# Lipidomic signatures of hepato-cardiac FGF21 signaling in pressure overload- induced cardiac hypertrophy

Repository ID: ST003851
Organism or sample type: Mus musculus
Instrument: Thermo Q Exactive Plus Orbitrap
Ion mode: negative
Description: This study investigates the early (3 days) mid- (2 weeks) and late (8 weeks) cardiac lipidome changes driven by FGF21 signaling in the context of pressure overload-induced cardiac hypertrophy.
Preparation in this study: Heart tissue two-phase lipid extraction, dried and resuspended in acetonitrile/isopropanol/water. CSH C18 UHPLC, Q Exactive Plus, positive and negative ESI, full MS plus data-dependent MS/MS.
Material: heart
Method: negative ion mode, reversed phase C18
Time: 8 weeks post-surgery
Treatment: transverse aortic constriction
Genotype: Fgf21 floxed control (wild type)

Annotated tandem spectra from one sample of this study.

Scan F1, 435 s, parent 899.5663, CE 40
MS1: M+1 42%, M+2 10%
899.5631 [999] = precursor | 78.9575 [633] |
297.2800 [386] = C19H37O2- | 241.0124 [259] = C6H10O8P- |
303.2329 [187] = C20H31O2- | 96.9682 [133] |
152.9946 [126] | 433.2747 [83] = C29H37O3- |
595.3262 [81] = C28H52O11P- | 289.9864 [73] |
529.3969 [71] | 580.4909 [68] |
373.8885 [67] | 93.9509 [66] |
354.1409 [64] = C28H18-• | 788.4016 [63] |
706.8857 [61] | 460.9116 [61] |
375.9071 [57] | 377.1065 [56] |
118.0363 [52]
Which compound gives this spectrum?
Fragments are those of a phosphatidylinositol. Mass fits PI 19:0_20:4, C48H85O13P, as [M-H]-. Chain lengths come from the fragments; sn-positions and double-bond positions are open.

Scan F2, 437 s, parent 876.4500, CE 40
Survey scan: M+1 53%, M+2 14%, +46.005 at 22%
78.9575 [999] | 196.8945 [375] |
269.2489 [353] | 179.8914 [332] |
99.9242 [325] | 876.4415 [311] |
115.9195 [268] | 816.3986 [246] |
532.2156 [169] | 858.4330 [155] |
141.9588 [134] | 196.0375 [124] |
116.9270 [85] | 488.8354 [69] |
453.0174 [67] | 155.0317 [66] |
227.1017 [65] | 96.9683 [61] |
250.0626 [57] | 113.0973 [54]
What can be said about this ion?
Unknown.

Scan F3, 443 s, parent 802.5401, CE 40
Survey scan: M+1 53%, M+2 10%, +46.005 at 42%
279.2331 [999] = C18H31O2- | 327.2331 [741] = C22H31O2- |
295.2646 [634] = C19H35O2- | 742.5424 [529] |
255.2337 [445] = C16H31O2- | 78.9577 [422] |
283.2434 [301] = C21H31- | 802.5482 [156] = precursor |
492.3102 [98] = C24H47NO7P- | 652.6915 [79] |
379.3942 [73] = C26H51O- | 140.0106 [72]
What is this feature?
[M-H]- of PE 19:1_22:6, C46H78NO8P (rule-based lipid annotation).
